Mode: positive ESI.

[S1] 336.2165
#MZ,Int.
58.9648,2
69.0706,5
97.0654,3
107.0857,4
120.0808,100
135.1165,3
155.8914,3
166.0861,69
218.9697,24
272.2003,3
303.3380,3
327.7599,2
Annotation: C19H30NO4+; most likely C19H29NO4 as [M+H]+. No structure assigned. Class: Carboxylic acids and derivatives. Confidence 0.97. Elutes at 4.1 min.
Ranked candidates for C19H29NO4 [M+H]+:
- 0.09 CC(O)CCCCCCCC(=O)NC(Cc1ccccc1)C(=O)O (in silico)
- 0.04 3-hydroxydecanoyl phenylalanine, CCCCCCCC(O)CC(=O)NC(Cc1ccccc1)C(=O)O (in silico)
- 0.87 none of these
Peak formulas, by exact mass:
- 166.0861: C9H12NO2+
- 120.0808: C8H10N+
- 69.0706: C5H9+

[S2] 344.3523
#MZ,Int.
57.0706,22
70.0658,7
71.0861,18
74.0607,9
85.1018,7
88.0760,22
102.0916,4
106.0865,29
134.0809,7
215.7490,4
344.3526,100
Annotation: The ion is C21H46NO2+. Confidence 1.00. Elutes at 5.7 min.
Peak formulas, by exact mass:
- 344.3526: precursor
- 85.1018: C6H13+
- 71.0861: C5H11+
- 57.0706: C4H9+

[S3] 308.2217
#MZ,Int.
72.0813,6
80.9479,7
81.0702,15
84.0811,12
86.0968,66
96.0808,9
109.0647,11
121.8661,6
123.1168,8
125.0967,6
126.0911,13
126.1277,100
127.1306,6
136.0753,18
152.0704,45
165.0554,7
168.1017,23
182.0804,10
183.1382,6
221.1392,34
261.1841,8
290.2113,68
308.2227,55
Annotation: C18H30NO3+; most likely C18H29NO3 as [M+H]+. No structure assigned. Confidence 0.82. Elutes at 4.3 min.
Peak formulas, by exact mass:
- 308.2227: precursor
- 290.2113: C18H28NO2+
- 183.1382: C11H19O2+
- 182.0804: C9H12NO3+
- 168.1017: C9H14NO2+
- 165.0554: C9H9O3+
- 152.0704: C8H10NO2+
- 136.0753: C8H10NO+
- 126.1277: C8H16N+
- 126.0911: C7H12NO+
- 125.0967: C8H13O+
- 123.1168: C9H15+
- 109.0647: C7H9O+
- 96.0808: C6H10N+
- 86.0968: C5H12N+
- 84.0811: C5H10N+
- 81.0702: C6H9+
- 72.0813: C4H10N+

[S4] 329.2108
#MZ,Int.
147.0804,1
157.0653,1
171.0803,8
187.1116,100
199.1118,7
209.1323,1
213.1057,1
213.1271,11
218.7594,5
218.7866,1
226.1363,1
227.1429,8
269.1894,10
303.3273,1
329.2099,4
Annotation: The ion is C21H29O3+. Class: Prenol lipids. Confidence 1.00. Elutes at 5.9 min.
Peak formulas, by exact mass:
- 329.2099: precursor
- 269.1894: C19H25O+
- 227.1429: C16H19O+
- 213.1271: C15H17O+
- 199.1118: C14H15O+
- 187.1116: C13H15O+
- 171.0803: C12H11O+

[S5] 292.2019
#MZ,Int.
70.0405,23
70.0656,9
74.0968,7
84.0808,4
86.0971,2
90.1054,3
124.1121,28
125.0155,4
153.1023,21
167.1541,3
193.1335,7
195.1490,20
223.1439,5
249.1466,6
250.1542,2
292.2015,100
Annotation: Formula only (level 4): C16H25N3O2, [M+H]+. Elutes at 3.7 min.
Peak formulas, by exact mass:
- 292.2015: precursor
- 250.1542: C13H20N3O2+
- 249.1466: C13H19N3O2+•
- 223.1439: C12H19N2O2+
- 195.1490: C11H19N2O+
- 193.1335: C11H17N2O+
- 167.1541: C10H19N2+
- 153.1023: C8H13N2O+
- 124.1121: C8H14N+
- 86.0971: C5H12N+
- 84.0808: C5H10N+
- 74.0968: C4H12N+
- 70.0656: C4H8N+

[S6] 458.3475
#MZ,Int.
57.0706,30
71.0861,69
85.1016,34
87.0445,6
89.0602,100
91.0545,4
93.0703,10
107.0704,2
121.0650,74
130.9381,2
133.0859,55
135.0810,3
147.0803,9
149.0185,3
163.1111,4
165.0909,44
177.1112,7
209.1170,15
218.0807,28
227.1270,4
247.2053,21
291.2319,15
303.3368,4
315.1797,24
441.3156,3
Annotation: The ion is C25H48NO6+. Class: Benzene and substituted derivatives. Confidence 1.00. Elutes at 5.9 min.
Peak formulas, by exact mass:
- 315.1797: C16H27O6+
- 247.2053: C17H27O+
- 209.1170: C12H17O3+
- 165.0909: C10H13O2+
- 163.1111: C11H15O+
- 147.0803: C10H11O+
- 121.0650: C8H9O+
- 93.0703: C7H9+
- 91.0545: C7H7+
- 87.0445: C4H7O2+
- 85.1016: C6H13+
- 71.0861: C5H11+
- 57.0706: C4H9+

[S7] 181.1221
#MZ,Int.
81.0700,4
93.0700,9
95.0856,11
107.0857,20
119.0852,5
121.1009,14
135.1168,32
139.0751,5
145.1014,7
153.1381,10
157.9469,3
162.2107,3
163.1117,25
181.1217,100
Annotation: Tentative: Dihydroactinidiolide (C11H16O2, [M+H]+), CC1(C)CCCC2(C)OC(=O)C=C12, or a close isomer. (Organoheterocyclic compounds > Benzofurans). Elutes at 4.1 min.
Peak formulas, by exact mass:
- 181.1217: precursor
- 163.1117: C11H15O+
- 145.1014: C11H13+
- 139.0751: C8H11O2+
- 135.1168: C10H15+
- 121.1009: C9H13+
- 119.0852: C9H11+
- 107.0857: C8H11+
- 95.0856: C7H11+
- 93.0700: C7H9+
- 81.0700: C6H9+

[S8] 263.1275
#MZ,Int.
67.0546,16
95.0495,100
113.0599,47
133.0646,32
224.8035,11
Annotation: The ion is C15H19O4+. Confidence 1.00. Elutes at 5.4 min.
Peak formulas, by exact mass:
- 133.0646: C9H9O+
- 113.0599: C6H9O2+
- 95.0495: C6H7O+
- 67.0546: C5H7+

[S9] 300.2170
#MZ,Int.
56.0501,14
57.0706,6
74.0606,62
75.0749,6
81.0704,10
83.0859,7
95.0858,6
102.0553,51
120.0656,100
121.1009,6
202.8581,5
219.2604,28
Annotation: C16H30NO4+; most likely C16H29NO4 as [M+H]+. No structure assigned. Class: Carboxylic acids and derivatives. Confidence 0.94. Elutes at 5.0 min.
Peak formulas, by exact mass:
- 121.1009: C9H13+
- 120.0656: C4H10NO3+
- 102.0553: C4H8NO2+
- 95.0858: C7H11+
- 83.0859: C6H11+
- 81.0704: C6H9+
- 74.0606: C3H8NO+
- 57.0706: C4H9+
- 56.0501: C3H6N+

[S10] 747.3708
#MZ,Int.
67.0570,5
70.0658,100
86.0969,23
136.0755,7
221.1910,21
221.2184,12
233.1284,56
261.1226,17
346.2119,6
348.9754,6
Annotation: The ion is C39H51N6O9+. Class: Polypeptides. Confidence 0.98. Elutes at 3.6 min.
Peak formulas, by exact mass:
- 346.2119: C19H28N3O3+
- 233.1284: C13H17N2O2+
- 221.1910: C15H25O+
- 136.0755: C8H10NO+
- 86.0969: C5H12N+
- 70.0658: C4H8N+

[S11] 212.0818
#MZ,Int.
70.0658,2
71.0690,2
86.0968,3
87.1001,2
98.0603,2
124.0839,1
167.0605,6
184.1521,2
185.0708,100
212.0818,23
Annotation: C12H10N3O+; most likely C12H9N3O as [M+H]+. No structure assigned. Confidence 0.99. Elutes at 3.9 min.
Ranked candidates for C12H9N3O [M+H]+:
- 0.25 9H-Pyrido[3,4-b]indole-1-carboxamide, NC(=O)c1nccc2c1[nH]c1ccccc12
- 0.12 9H-pyrido[3,4-b]indole-3-carboxamide, NC(=O)c1cc2c(cn1)[nH]c1ccccc12
- 0.63 none of these
Peak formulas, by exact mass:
- 212.0818: precursor
- 185.0708: C11H9N2O+
- 167.0605: C11H7N2+

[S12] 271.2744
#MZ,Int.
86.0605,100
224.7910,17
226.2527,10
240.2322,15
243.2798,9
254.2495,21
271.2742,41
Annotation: The ion is C16H35N2O+. Confidence 0.99. Elutes at 4.8 min.
Peak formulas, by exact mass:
- 271.2742: precursor
- 243.2798: C15H35N2+
- 240.2322: C15H30NO+
- 226.2527: C15H32N+
- 86.0605: C4H8NO+

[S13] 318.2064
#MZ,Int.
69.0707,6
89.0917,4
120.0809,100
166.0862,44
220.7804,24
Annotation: The ion is C19H28NO3+. Class: Carboxylic acids and derivatives. Confidence 1.00. Elutes at 4.1 min.
Peak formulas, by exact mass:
- 166.0862: C9H12NO2+
- 120.0809: C8H10N+
- 69.0707: C5H9+

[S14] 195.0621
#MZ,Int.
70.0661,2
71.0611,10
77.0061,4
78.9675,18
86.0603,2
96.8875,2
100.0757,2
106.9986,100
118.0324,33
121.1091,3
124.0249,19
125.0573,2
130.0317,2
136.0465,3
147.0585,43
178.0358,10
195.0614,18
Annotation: C6H15N2OS2+; most likely C6H14N2OS2 as [M+H]+. No structure assigned. Confidence 0.99. Elutes at 2.7 min.
Peak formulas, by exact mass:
- 195.0614: precursor
- 178.0358: C6H12NOS2+
- 147.0585: C5H11N2OS+
- 124.0249: C3H10NS2+
- 118.0324: C4H8NOS+
- 106.9986: C3H7S2+
- 78.9675: CH3S2+
- 77.0061: C2H5OS+
- 71.0611: C3H7N2+

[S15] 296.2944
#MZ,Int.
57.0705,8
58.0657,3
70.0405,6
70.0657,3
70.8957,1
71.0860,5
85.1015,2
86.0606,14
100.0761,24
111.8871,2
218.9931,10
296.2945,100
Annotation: The ion is C19H38NO+. Confidence 0.99. Elutes at 5.6 min.
Ranked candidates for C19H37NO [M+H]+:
- 0.07 2-methyl-N-pentadecylprop-2-enamide, C=C(C)C(=O)NCCCCCCCCCCCCCCC
- 0.03 1-pentadecylpyrrolidin-2-one, CCCCCCCCCCCCCCCN1CCCC1=O
- 0.90 none of these
Peak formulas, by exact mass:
- 296.2945: precursor
- 100.0761: C5H10NO+
- 86.0606: C4H8NO+
- 85.1015: C6H13+
- 71.0860: C5H11+
- 70.0657: C4H8N+
- 58.0657: C3H8N+
- 57.0705: C4H9+

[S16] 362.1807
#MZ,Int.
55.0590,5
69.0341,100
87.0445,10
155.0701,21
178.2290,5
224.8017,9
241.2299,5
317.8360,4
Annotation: C16H28NO8+; most likely C16H24O8 as [M+NH4]+. No structure assigned. Confidence 0.95. Elutes at 4.3 min.
Ranked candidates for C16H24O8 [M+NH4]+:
- 0.48 CC1CC(=O)OC(C)CC(=O)OC(C)CC(=O)OC(C)CC(=O)O1
- 0.03 CC=CC(=O)OC(C)CC(=O)OC(C)CC(=O)OC(C)CC(=O)O (in silico)
- 0.49 none of these
Peak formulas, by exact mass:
- 155.0701: C8H11O3+
- 87.0445: C4H7O2+
- 69.0341: C4H5O+

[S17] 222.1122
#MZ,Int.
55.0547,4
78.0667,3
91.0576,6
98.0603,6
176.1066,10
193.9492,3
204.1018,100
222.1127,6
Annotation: C12H16NO3+; most likely C12H15NO3 as [M+H]+. No structure assigned. Confidence 0.94. Elutes at 3.3 min.
Peak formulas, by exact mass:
- 222.1127: precursor
- 204.1018: C12H14NO2+
- 176.1066: C11H14NO+
- 98.0603: C5H8NO+
- 55.0547: C4H7+

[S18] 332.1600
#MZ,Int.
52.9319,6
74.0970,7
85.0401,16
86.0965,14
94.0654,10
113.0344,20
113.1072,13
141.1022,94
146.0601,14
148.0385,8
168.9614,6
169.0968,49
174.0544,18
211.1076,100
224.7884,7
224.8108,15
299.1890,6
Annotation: Best ion formula, uncertain: C17H22N3O4+. Confidence 0.70. Elutes at 3.1 min.
Peak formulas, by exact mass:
- 211.1076: C10H15N2O3+
- 174.0544: C10H8NO2+
- 169.0968: C8H13N2O2+
- 148.0385: C8H6NO2+
- 146.0601: C9H8NO+
- 141.1022: C7H13N2O+
- 113.1072: C6H13N2+
- 113.0344: C4H5N2O2+
- 94.0654: C6H8N+
- 86.0965: C5H12N+
- 85.0401: C3H5N2O+
- 74.0970: C4H12N+

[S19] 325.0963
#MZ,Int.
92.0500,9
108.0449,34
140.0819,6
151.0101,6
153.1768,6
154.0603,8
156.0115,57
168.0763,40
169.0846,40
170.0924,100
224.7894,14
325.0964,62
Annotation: C13H17N4O4S+; most likely C13H16N4O4S as [M+H]+. No structure assigned. Class: Benzene and substituted derivatives. Confidence 0.99. Elutes at 4.4 min.
Ranked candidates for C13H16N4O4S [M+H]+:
- 0.24 COc1cc(N(C)S(=O)(=O)c2ccc(N)cc2)nc(OC)n1
- 0.06 COc1cc(OC)nc(N(C)S(=O)(=O)c2ccc(N)cc2)n1
- 0.70 none of these
Peak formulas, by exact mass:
- 325.0964: precursor
- 170.0924: C7H12N3O2+
- 169.0846: C7H11N3O2+•
- 168.0763: C7H10N3O2+
- 156.0115: C6H6NO2S+
- 154.0603: C6H8N3O2+
- 140.0819: C6H10N3O+
- 108.0449: C6H6NO+
- 92.0500: C6H6N+

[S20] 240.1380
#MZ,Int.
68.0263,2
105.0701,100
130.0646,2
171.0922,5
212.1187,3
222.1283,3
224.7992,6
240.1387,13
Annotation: The ion is C16H18NO+. Confidence 0.99. Elutes at 3.0 min.
Peak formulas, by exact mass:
- 240.1387: precursor
- 105.0701: C8H9+

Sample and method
Organism or sample type: Bacillus subtilis
Acquired on: Q Exactive HF
Preparation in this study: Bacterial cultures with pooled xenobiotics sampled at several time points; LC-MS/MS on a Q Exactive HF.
Method: Q Exactive HF
Time: time point 1
Study: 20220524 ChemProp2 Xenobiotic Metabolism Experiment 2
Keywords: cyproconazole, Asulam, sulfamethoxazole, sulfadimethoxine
